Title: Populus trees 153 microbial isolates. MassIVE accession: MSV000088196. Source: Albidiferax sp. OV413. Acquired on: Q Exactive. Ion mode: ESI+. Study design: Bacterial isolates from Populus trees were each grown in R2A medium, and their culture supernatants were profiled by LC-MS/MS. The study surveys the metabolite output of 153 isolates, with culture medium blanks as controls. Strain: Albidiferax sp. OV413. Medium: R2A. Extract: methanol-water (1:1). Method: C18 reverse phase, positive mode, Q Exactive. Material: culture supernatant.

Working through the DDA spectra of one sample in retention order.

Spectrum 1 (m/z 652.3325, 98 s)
strong (>30%): 213.1236 [C10H17N2O3+] 440.2143 [C19H30N5O7+] 341.1458
medium (5-30%): 423.1878 [C19H27N4O7+] 652.3323 [C29H46N7O10+ precursor] 235.1082 [C12H15N2O3+] 326.2077 [C16H28N3O4+] 197.1284 [C10H17N2O2+] 395.1927 244.0930 [C9H14N3O5+] 553.2614 [C24H37N6O9+ (C5H9NO lost)] 412.2202 [C18H30N5O6+] 327.1664 171.0766 [C7H11N2O3+] 169.1335 [C9H17N2O+] 227.1030 [C10H15N2O4+] 116.0707 [C5H10NO2+] 441.2183 293.1135 [C14H17N2O5+] 212.1035 [C9H14N3O3+] 310.1401 537.2655 [C24H37N6O8+] 520.2397 [C24H34N5O8+] 214.1270 227.0668 [C9H11N2O5+]
weak (<5%): 308.1609 263.1029 [C13H15N2O4+] 211.1444 [C11H19N2O2+]
Which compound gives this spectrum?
Likely formula C29H45N7O10 ([M+H]+, ion C29H46N7O10+).

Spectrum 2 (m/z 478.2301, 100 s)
strong (>30%): 331.1616 [C13H23N4O6+] 120.0809 [C8H10N+] 242.1138 [C10H16N3O4+] 478.2297 [C22H32N5O7+ precursor] 171.0765 [C7H11N2O3+] 261.1237 [C14H17N2O3+] 233.1289 [C13H17N2O2+]
medium (5-30%): 157.0975 [C7H13N2O2+] 185.0923 [C8H13N2O3+] 294.1452 [C14H20N3O4+] 361.1872 [C18H25N4O4+] 147.0766 [C5H11N2O3+] 129.1024 [C6H13N2O+] 318.1454 [C16H20N3O4+] 332.1627 129.0660 [C5H9N2O2+] 389.1830 [C19H25N4O5+ (C3H7NO2 lost)] 127.0868 [C6H11N2O+] 229.1549 [C11H21N2O3+] 110.0713 [C5H8N3+] 245.1286 [C14H17N2O2+] 391.1980 [C19H27N4O5+ (C3H5NO2 lost)] 217.1337 [C13H17N2O+] 143.0815 [C6H11N2O2+] 218.1138 [C8H16N3O4+] 161.0919 [C6H13N2O3+] 155.0817 [C7H11N2O2+] 130.0500 [C5H8NO3+]
What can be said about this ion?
Likely formula C22H31N5O7 ([M+H]+, ion C22H32N5O7+).

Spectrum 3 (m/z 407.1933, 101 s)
strong (>30%): 260.1245 [C10H18N3O5+]
medium (5-30%): 261.1239 [C14H17N2O3+] 233.1289 [C13H17N2O2+] 407.1935 [C19H27N4O6+ precursor] 171.0766 [C7H11N2O3+] 120.0809 [C8H10N+] 323.1970 [C17H27N2O4+ (C2N2O2 lost)] 308.1580 336.1555 [C16H22N3O5+ (C3H5NO lost)] 155.0817 [C7H11N2O2+] 242.1143 [C10H16N3O4+]
weak (<5%): 129.1024 [C6H13N2O+] 147.0767 [C5H11N2O3+] 156.0768 371.2180 143.0818 185.0925 127.0868 157.0975 110.0715 353.2069 166.0866 318.1447 253.1184 235.1080 389.1826
Identity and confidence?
Likely formula C19H26N4O6 ([M+H]+, ion C19H27N4O6+).

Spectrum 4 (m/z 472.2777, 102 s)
strong (>30%): 298.1765 [C14H24N3O4+] 280.1659 [C14H22N3O3+] 185.0923 [C8H13N2O3+] 167.0817 [C8H11N2O2+] 472.2772 [C21H38N5O7+ precursor] 369.2502 [C18H33N4O4+]
medium (5-30%): 213.1599 [C11H21N2O2+] 129.1023 [C6H13N2O+] 397.2450 [C19H33N4O5+ (C2H5NO2 lost)] 185.1650 [C10H21N2O+] 175.1080 [C7H15N2O3+] 300.1920 [C14H26N3O4+] 157.0974 [C7H13N2O2+] 211.1443 [C11H19N2O2+] 183.1494 [C10H19N2O+] 201.1234 [C9H17N2O3+] 299.1802 288.1916 [C13H26N3O4+] 281.1696 252.1711 [C13H22N3O2+] 211.1079 [C10H15N2O3+] 173.1287 [C8H17N2O2+] 155.0817 [C7H11N2O2+] 359.1931 [C15H27N4O6+] 169.0973 [C8H13N2O2+] 270.1088 [C11H16N3O5+] 115.0867 [C5H11N2O+] 197.1288 [C10H17N2O2+]
Annotation?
Likely formula C21H37N5O7 ([M+H]+, ion C21H38N5O7+).

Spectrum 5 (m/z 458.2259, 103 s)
strong (>30%): 328.1143 [C13H18N3O7+] 344.1821 [C15H26N3O6+] 212.1031 [C9H14N3O3+] 213.0872 [C9H13N2O4+] 229.1549 [C11H21N2O3+] 424.1716 310.1037 [C13H16N3O6+] 195.0766 [C9H11N2O3+] 292.0931 336.1557 [C16H22N3O5+] 184.1082 [C8H14N3O2+] 247.1291 [C10H19N2O5+] 458.2252 [C19H32N5O8+ precursor] 189.0871 [C7H13N2O4+]
medium (5-30%): 185.0923 [C8H13N2O3+] 440.2146 [C19H30N5O7+ (H2O lost)] 309.1196 [C13H17N4O5+] 197.1286 [C10H17N2O2+] 441.1972 [C19H29N4O8+ (NH3 lost)] 201.1235 [C9H17N2O3+] 327.1313 183.1493 [C10H19N2O+] 169.1339 [C9H17N2O+] 129.1024 [C6H13N2O+] 382.1611 [C17H24N3O7+ (C2H8N2O lost)] 405.1776 [C19H25N4O6+ (2 H2O + NH3 lost)] 268.0931 [C11H14N3O5+] 211.1444 [C11H19N2O2+]
Annotation?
Likely formula C19H31N5O8 ([M+H]+, ion C19H32N5O8+).

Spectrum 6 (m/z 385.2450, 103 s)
strong (>30%): 169.0974 [C8H13N2O2+] 141.1023 [C7H13N2O+] 197.1286 [C10H17N2O2+] 314.2077 [C15H28N3O4+ (C3H5NO lost)] 268.1660 [C13H22N3O3+]
medium (5-30%): 385.2455 [C18H33N4O5+ precursor] 169.1337 [C9H17N2O+] 217.1550 [C10H21N2O3+] 272.1360 [C12H20N2O5+•] 211.1443 [C11H19N2O2+] 183.1494 [C10H19N2O+] 240.1710 [C12H22N3O2+] 286.1765 [C13H24N3O4+ (C5H9NO lost)] 129.1024 [C6H13N2O+] 170.1005 272.1603 [C12H22N3O4+]
weak (<5%): 147.1128 [C6H15N2O2+] 110.0714 [C5H8N3+] 315.2114 269.1702 116.0707 339.2388 367.2342 198.1322 142.1057 175.1081 215.1394 296.1977
Best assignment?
Ion formula C18H33N4O5+; adduct and structure open. Likely class: Polypeptides.

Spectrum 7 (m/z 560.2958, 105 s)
strong (>30%): 187.1443 [C9H19N2O2+] 199.1079 [C9H15N2O3+] 282.1451 [C13H20N3O4+] 300.1558 [C13H22N3O5+] 215.1394 [C10H19N2O3+] 171.1130 [C8H15N2O2+] 560.2929 [C24H42N5O10+ precursor] 459.2456 [C20H35N4O8+] 395.2291 245.1134 [C10H17N2O5+] 261.1450 [C11H21N2O5+] 197.1287 [C10H17N2O2+]
medium (5-30%): 413.2411 385.2450 284.1607 [C13H22N3O4+] 129.1022 [C6H13N2O+] 377.2195 [C19H29N4O4+] 148.0606 [C5H10NO4+] 256.1292 [C11H18N3O4+] 446.2610 [C19H36N5O7+] 155.0815 [C7H11N2O2+] 127.0867 [C6H11N2O+] 181.0968 [C9H13N2O2+] 171.0766 [C7H11N2O3+] 145.0973 [C6H13N2O2+] 264.1346 [C13H18N3O3+] 344.1819 [C15H26N3O6+] 169.1336 [C9H17N2O+]
Annotation?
Likely formula C24H41N5O10 ([M+H]+, ion C24H42N5O10+).

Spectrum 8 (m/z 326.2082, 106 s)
strong (>30%): 229.1550 [C11H21N2O3+ (C5H7NO lost)] 183.1494 [C10H19N2O+] 326.2077 [C16H28N3O4+ precursor] 211.1443 [C11H19N2O2+]
medium (5-30%): 116.0707 [C5H10NO2+] 136.0758 [C8H10NO+] 230.1585 195.1129 [C10H15N2O2+] 213.1235 [C10H17N2O3+] 126.0551 [C6H8NO2+]
weak (<5%): 184.1527 212.1478 209.1286 153.1388 167.1181 181.0973 209.0922 299.1394
What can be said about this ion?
Ion formula C16H28N3O4+; adduct and structure open. May be an in-source fragment.
